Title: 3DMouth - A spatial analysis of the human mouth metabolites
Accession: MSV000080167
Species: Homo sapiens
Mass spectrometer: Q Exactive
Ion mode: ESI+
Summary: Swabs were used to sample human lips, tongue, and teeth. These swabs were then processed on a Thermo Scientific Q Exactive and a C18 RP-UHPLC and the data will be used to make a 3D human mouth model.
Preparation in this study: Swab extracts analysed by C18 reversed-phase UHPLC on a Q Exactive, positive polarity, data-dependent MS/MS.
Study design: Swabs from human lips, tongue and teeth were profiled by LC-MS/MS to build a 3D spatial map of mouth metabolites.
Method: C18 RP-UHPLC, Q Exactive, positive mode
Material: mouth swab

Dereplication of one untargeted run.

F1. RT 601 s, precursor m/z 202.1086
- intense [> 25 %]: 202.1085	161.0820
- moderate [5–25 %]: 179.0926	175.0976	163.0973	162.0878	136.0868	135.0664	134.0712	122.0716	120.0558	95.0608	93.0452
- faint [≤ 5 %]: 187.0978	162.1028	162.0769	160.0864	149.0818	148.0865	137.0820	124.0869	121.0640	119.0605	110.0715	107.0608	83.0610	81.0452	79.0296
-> The ion is C10H12N5+. Estimated probability 0.99.
Fragment ions: 93.0452 = C5H5N2+; 95.0608 = C5H7N2+; 120.0558 = C6H6N3+; 122.0716 = C6H8N3+; 134.0712 = C7H8N3+; 135.0664 = C6H7N4+; 136.0868 = C7H10N3+; 161.0820 = C8H9N4+; 175.0976 = C9H11N4+; 202.1085 = C10H12N5+ precursor

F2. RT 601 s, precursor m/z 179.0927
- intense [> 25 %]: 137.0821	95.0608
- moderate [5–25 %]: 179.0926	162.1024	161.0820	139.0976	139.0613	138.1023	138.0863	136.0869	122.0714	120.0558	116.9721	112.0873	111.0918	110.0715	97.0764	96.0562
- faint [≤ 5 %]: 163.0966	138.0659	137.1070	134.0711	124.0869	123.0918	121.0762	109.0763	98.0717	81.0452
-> The ion is C8H11N4O+. Estimated probability 0.96.
Fragment ions: 81.0452 = C4H5N2+; 95.0608 = C5H7N2+; 96.0562 = C4H6N3+; 97.0764 = C5H9N2+; 98.0717 = C4H8N3+; 109.0763 = C6H9N2+; 110.0715 = C5H8N3+; 111.0918 = C6H11N2+; 112.0873 = C5H10N3+; 120.0558 = C6H6N3+; 121.0762 = C7H9N2+; 122.0714 = C6H8N3+; 134.0711 = C7H8N3+; 136.0869 = C7H10N3+; 137.0821 = C6H9N4+; 139.0613 = C5H7N4O+; 161.0820 = C8H9N4+; 179.0926 = C8H11N4O+ precursor

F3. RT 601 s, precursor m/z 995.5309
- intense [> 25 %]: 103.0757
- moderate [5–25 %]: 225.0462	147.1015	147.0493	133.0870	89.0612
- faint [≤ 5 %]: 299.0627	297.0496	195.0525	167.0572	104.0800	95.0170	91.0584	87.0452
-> No annotation.

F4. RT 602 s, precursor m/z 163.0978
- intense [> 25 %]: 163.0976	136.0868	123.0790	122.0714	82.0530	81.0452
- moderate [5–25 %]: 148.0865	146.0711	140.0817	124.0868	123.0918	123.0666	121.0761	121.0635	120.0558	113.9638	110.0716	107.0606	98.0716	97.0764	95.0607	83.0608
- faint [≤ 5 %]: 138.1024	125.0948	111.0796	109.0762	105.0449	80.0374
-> The ion is C8H11N4+. Estimated probability 1.00.
Fragment ions: 81.0452 = C4H5N2+; 83.0608 = C4H7N2+; 95.0607 = C5H7N2+; 97.0764 = C5H9N2+; 98.0716 = C4H8N3+; 105.0449 = C6H5N2+; 107.0606 = C6H7N2+; 109.0762 = C6H9N2+; 110.0716 = C5H8N3+; 120.0558 = C6H6N3+; 121.0761 = C7H9N2+; 122.0714 = C6H8N3+; 123.0666 = C5H7N4+; 123.0790 = C6H9N3+•; 123.0918 = C7H11N2+; 124.0868 = C6H10N3+; 136.0868 = C7H10N3+; 146.0711 = C8H8N3+; 163.0976 = C8H11N4+ precursor

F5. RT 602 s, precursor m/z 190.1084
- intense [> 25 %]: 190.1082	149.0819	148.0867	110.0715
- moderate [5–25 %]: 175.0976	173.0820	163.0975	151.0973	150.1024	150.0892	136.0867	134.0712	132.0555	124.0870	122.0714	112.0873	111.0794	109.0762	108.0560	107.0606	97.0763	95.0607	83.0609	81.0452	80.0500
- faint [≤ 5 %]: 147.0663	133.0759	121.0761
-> The ion is C9H12N5+. Estimated probability 0.97.
Fragment ions: 80.0500 = C5H6N+; 81.0452 = C4H5N2+; 83.0609 = C4H7N2+; 95.0607 = C5H7N2+; 97.0763 = C5H9N2+; 107.0606 = C6H7N2+; 108.0560 = C5H6N3+; 109.0762 = C6H9N2+; 110.0715 = C5H8N3+; 112.0873 = C5H10N3+; 121.0761 = C7H9N2+; 122.0714 = C6H8N3+; 124.0870 = C6H10N3+; 132.0555 = C7H6N3+; 133.0759 = C8H9N2+; 134.0712 = C7H8N3+; 136.0867 = C7H10N3+; 147.0663 = C7H7N4+; 148.0867 = C8H10N3+; 149.0819 = C7H9N4+; 150.1024 = C8H12N3+; 163.0975 = C8H11N4+; 173.0820 = C9H9N4+; 190.1082 = C9H12N5+ precursor

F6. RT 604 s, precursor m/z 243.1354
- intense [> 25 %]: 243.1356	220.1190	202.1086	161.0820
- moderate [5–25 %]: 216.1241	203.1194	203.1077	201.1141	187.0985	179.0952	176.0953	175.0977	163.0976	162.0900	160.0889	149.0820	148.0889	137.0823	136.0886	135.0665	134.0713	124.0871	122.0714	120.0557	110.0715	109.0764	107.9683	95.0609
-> The ion is C12H15N6+. This ion alone may not settle the call. Estimated probability 0.97.
Fragment ions: 95.0609 = C5H7N2+; 109.0764 = C6H9N2+; 110.0715 = C5H8N3+; 120.0557 = C6H6N3+; 122.0714 = C6H8N3+; 124.0871 = C6H10N3+; 134.0713 = C7H8N3+; 135.0665 = C6H7N4+; 137.0823 = C6H9N4+; 149.0820 = C7H9N4+; 161.0820 = C8H9N4+; 163.0976 = C8H11N4+; 175.0977 = C9H11N4+; 187.0985 = C10H11N4+; 201.1141 = C11H13N4+; 202.1086 = C10H12N5+; 216.1241 = C11H14N5+; 243.1356 = C12H15N6+ precursor

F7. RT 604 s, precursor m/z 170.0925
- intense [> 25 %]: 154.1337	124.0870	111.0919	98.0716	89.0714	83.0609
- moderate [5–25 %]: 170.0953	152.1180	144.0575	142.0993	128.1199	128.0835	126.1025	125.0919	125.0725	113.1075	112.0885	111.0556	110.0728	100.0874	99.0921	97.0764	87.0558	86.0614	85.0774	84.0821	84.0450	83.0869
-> Ion C7H12N3O2+, likely [M+H]+ of C7H11N3O2; structure open. Estimated probability 0.81.
Fragment ions: 83.0609 = C4H7N2+; 84.0450 = C4H6NO+; 87.0558 = C3H7N2O+; 89.0714 = C3H9N2O+; 97.0764 = C5H9N2+; 98.0716 = C4H8N3+; 99.0921 = C5H11N2+; 100.0874 = C4H10N3+; 111.0556 = C5H7N2O+; 111.0919 = C6H11N2+; 124.0870 = C6H10N3+; 126.1025 = C6H12N3+

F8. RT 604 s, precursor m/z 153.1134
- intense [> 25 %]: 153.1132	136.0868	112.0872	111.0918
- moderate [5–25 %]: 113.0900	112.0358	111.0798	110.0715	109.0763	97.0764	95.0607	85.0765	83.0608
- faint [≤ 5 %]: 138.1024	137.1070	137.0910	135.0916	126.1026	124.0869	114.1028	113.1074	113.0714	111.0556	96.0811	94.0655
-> The ion is C7H13N4+. Estimated probability 1.00.
Fragment ions: 83.0608 = C4H7N2+; 85.0765 = C4H9N2+; 95.0607 = C5H7N2+; 97.0764 = C5H9N2+; 109.0763 = C6H9N2+; 110.0715 = C5H8N3+; 111.0918 = C6H11N2+; 112.0872 = C5H10N3+; 136.0868 = C7H10N3+; 153.1132 = C7H13N4+ precursor

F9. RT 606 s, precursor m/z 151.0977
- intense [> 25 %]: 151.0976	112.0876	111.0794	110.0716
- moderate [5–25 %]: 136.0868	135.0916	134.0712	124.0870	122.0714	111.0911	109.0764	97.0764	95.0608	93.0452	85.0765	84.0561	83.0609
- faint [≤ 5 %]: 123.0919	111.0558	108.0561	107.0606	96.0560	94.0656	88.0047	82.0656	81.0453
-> The ion is C7H11N4+. Estimated probability 0.99.
Fragment ions: 82.0656 = C5H8N+; 83.0609 = C4H7N2+; 84.0561 = C3H6N3+; 85.0765 = C4H9N2+; 93.0452 = C5H5N2+; 95.0608 = C5H7N2+; 97.0764 = C5H9N2+; 107.0606 = C6H7N2+; 109.0764 = C6H9N2+; 110.0716 = C5H8N3+; 111.0911 = C6H11N2+; 112.0876 = C5H10N3+; 122.0714 = C6H8N3+; 124.0870 = C6H10N3+; 134.0712 = C7H8N3+; 151.0976 = C7H11N4+ precursor

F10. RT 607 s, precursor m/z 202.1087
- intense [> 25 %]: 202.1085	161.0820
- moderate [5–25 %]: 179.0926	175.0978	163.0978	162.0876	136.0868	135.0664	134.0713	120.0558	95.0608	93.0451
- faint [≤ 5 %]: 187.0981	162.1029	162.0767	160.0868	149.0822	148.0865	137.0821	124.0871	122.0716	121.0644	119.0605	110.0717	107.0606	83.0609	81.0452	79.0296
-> The ion is C10H12N5+. Estimated probability 0.99.
Fragment ions: 79.0296 = C4H3N2+; 93.0451 = C5H5N2+; 95.0608 = C5H7N2+; 120.0558 = C6H6N3+; 122.0716 = C6H8N3+; 134.0713 = C7H8N3+; 135.0664 = C6H7N4+; 136.0868 = C7H10N3+; 161.0820 = C8H9N4+; 163.0978 = C8H11N4+; 175.0978 = C9H11N4+; 202.1085 = C10H12N5+ precursor

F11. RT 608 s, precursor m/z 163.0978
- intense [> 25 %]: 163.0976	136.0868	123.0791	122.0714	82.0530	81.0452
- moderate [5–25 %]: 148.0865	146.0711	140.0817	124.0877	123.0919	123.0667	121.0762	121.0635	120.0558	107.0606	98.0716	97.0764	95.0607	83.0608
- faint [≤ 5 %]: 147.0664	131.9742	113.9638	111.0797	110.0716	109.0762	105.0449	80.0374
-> The ion is C8H11N4+. Estimated probability 1.00.
Fragment ions: 81.0452 = C4H5N2+; 83.0608 = C4H7N2+; 95.0607 = C5H7N2+; 97.0764 = C5H9N2+; 98.0716 = C4H8N3+; 107.0606 = C6H7N2+; 109.0762 = C6H9N2+; 110.0716 = C5H8N3+; 120.0558 = C6H6N3+; 121.0762 = C7H9N2+; 122.0714 = C6H8N3+; 123.0667 = C5H7N4+; 123.0791 = C6H9N3+•; 123.0919 = C7H11N2+; 124.0877 = C6H10N3+; 136.0868 = C7H10N3+; 146.0711 = C8H8N3+; 163.0976 = C8H11N4+ precursor

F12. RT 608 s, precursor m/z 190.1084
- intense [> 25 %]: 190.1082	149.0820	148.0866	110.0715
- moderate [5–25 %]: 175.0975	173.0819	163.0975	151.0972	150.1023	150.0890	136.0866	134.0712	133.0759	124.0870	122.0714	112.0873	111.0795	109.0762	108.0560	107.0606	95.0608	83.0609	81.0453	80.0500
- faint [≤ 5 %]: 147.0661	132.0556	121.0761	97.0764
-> The ion is C9H12N5+. Estimated probability 0.97.
Fragment ions: 80.0500 = C5H6N+; 81.0453 = C4H5N2+; 83.0609 = C4H7N2+; 95.0608 = C5H7N2+; 97.0764 = C5H9N2+; 107.0606 = C6H7N2+; 108.0560 = C5H6N3+; 109.0762 = C6H9N2+; 110.0715 = C5H8N3+; 112.0873 = C5H10N3+; 121.0761 = C7H9N2+; 122.0714 = C6H8N3+; 124.0870 = C6H10N3+; 132.0556 = C7H6N3+; 133.0759 = C8H9N2+; 134.0712 = C7H8N3+; 136.0866 = C7H10N3+; 147.0661 = C7H7N4+; 148.0866 = C8H10N3+; 149.0820 = C7H9N4+; 150.1023 = C8H12N3+; 163.0975 = C8H11N4+; 173.0819 = C9H9N4+; 190.1082 = C9H12N5+ precursor

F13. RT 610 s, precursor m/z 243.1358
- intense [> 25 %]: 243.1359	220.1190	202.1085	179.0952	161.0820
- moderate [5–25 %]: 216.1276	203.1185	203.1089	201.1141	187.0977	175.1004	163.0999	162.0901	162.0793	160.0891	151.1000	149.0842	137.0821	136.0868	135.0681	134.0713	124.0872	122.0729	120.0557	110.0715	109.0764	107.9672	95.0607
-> The ion is C12H15N6+. This ion alone may not settle the call. Estimated probability 0.96.
Fragment ions: 95.0607 = C5H7N2+; 109.0764 = C6H9N2+; 110.0715 = C5H8N3+; 120.0557 = C6H6N3+; 124.0872 = C6H10N3+; 134.0713 = C7H8N3+; 136.0868 = C7H10N3+; 137.0821 = C6H9N4+; 161.0820 = C8H9N4+; 187.0977 = C10H11N4+; 201.1141 = C11H13N4+; 202.1085 = C10H12N5+; 243.1359 = C12H15N6+ precursor

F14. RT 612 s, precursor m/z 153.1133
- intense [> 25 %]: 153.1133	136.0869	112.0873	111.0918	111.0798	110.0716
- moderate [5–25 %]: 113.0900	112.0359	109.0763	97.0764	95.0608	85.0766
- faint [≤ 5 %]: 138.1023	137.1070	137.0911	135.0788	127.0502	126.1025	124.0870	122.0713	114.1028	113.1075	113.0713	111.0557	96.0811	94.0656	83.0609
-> The ion is C7H13N4+. Estimated probability 1.00.
Fragment ions: 83.0609 = C4H7N2+; 85.0766 = C4H9N2+; 95.0608 = C5H7N2+; 97.0764 = C5H9N2+; 109.0763 = C6H9N2+; 110.0716 = C5H8N3+; 111.0918 = C6H11N2+; 112.0873 = C5H10N3+; 113.1075 = C6H13N2+; 114.1028 = C5H12N3+; 136.0869 = C7H10N3+; 153.1133 = C7H13N4+ precursor

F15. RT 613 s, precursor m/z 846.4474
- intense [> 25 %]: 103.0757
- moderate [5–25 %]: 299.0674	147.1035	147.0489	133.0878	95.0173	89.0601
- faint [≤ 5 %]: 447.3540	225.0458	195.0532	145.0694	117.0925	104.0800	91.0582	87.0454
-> Unknown.

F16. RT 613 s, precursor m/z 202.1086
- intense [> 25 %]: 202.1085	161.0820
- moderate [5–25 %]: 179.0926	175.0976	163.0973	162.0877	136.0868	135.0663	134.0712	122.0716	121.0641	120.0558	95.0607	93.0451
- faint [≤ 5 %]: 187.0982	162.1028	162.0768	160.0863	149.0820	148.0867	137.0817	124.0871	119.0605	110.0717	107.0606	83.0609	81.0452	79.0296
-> The ion is C10H12N5+. Estimated probability 0.99.
Fragment ions: 93.0451 = C5H5N2+; 95.0607 = C5H7N2+; 120.0558 = C6H6N3+; 122.0716 = C6H8N3+; 134.0712 = C7H8N3+; 135.0663 = C6H7N4+; 136.0868 = C7H10N3+; 161.0820 = C8H9N4+; 175.0976 = C9H11N4+; 202.1085 = C10H12N5+ precursor

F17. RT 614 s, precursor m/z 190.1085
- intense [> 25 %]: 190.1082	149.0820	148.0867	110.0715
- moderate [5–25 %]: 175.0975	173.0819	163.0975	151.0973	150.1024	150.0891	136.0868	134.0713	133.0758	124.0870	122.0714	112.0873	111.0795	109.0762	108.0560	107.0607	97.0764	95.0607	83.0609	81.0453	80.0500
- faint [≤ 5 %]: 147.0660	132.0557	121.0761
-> The ion is C9H12N5+. Estimated probability 0.97.
Fragment ions: 80.0500 = C5H6N+; 81.0453 = C4H5N2+; 83.0609 = C4H7N2+; 95.0607 = C5H7N2+; 97.0764 = C5H9N2+; 107.0607 = C6H7N2+; 108.0560 = C5H6N3+; 109.0762 = C6H9N2+; 110.0715 = C5H8N3+; 112.0873 = C5H10N3+; 121.0761 = C7H9N2+; 122.0714 = C6H8N3+; 124.0870 = C6H10N3+; 132.0557 = C7H6N3+; 133.0758 = C8H9N2+; 134.0713 = C7H8N3+; 136.0868 = C7H10N3+; 148.0867 = C8H10N3+; 149.0820 = C7H9N4+; 150.1024 = C8H12N3+; 163.0975 = C8H11N4+; 173.0819 = C9H9N4+; 190.1082 = C9H12N5+ precursor

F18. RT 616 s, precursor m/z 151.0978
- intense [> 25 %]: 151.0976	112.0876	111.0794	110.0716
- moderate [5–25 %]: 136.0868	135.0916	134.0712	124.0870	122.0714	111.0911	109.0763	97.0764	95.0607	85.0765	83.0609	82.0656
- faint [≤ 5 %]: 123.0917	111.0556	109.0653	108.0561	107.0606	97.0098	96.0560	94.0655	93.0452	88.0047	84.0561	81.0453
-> The ion is C7H11N4+. Estimated probability 0.99.
Fragment ions: 82.0656 = C5H8N+; 83.0609 = C4H7N2+; 84.0561 = C3H6N3+; 85.0765 = C4H9N2+; 93.0452 = C5H5N2+; 95.0607 = C5H7N2+; 97.0764 = C5H9N2+; 107.0606 = C6H7N2+; 109.0763 = C6H9N2+; 110.0716 = C5H8N3+; 111.0911 = C6H11N2+; 112.0876 = C5H10N3+; 122.0714 = C6H8N3+; 124.0870 = C6H10N3+; 134.0712 = C7H8N3+; 151.0976 = C7H11N4+ precursor

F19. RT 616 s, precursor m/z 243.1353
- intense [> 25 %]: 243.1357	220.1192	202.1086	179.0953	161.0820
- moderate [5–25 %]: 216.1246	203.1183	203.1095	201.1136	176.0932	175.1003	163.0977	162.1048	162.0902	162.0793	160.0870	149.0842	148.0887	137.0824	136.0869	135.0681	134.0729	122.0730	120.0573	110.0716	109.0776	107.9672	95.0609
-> The ion is C12H15N6+. This ion alone may not settle the call. Estimated probability 0.97.
Fragment ions: 95.0609 = C5H7N2+; 110.0716 = C5H8N3+; 136.0869 = C7H10N3+; 137.0824 = C6H9N4+; 160.0870 = C9H10N3+; 161.0820 = C8H9N4+; 162.0902 = C8H10N4+•; 163.0977 = C8H11N4+; 176.0932 = C8H10N5+; 201.1136 = C11H13N4+; 202.1086 = C10H12N5+; 203.1183 = C10H13N5+•; 216.1246 = C11H14N5+; 243.1357 = C12H15N6+ precursor

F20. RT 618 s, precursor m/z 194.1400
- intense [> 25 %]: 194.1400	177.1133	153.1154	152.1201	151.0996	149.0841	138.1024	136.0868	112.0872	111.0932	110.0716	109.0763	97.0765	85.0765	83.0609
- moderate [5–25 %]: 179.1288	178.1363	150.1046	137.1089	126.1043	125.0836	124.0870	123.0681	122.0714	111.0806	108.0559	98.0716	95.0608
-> The ion is C9H16N5+. Estimated probability 0.99.
Fragment ions: 83.0609 = C4H7N2+; 85.0765 = C4H9N2+; 95.0608 = C5H7N2+; 97.0765 = C5H9N2+; 98.0716 = C4H8N3+; 108.0559 = C5H6N3+; 109.0763 = C6H9N2+; 110.0716 = C5H8N3+; 112.0872 = C5H10N3+; 122.0714 = C6H8N3+; 124.0870 = C6H10N3+; 136.0868 = C7H10N3+; 138.1024 = C7H12N3+; 194.1400 = C9H16N5+ precursor

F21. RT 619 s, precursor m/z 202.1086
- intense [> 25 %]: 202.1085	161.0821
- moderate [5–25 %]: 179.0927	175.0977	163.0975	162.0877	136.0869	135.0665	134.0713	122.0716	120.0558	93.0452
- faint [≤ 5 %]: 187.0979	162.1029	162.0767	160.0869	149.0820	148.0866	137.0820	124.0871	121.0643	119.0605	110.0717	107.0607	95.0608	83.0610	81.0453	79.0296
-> The ion is C10H12N5+. Estimated probability 0.99.
Fragment ions: 93.0452 = C5H5N2+; 95.0608 = C5H7N2+; 120.0558 = C6H6N3+; 122.0716 = C6H8N3+; 134.0713 = C7H8N3+; 135.0665 = C6H7N4+; 136.0869 = C7H10N3+; 161.0821 = C8H9N4+; 163.0975 = C8H11N4+; 175.0977 = C9H11N4+; 202.1085 = C10H12N5+ precursor

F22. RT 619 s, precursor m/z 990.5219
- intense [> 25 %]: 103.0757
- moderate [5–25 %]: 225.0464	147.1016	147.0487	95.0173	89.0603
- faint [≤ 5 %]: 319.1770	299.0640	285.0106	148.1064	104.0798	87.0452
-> Unassigned.
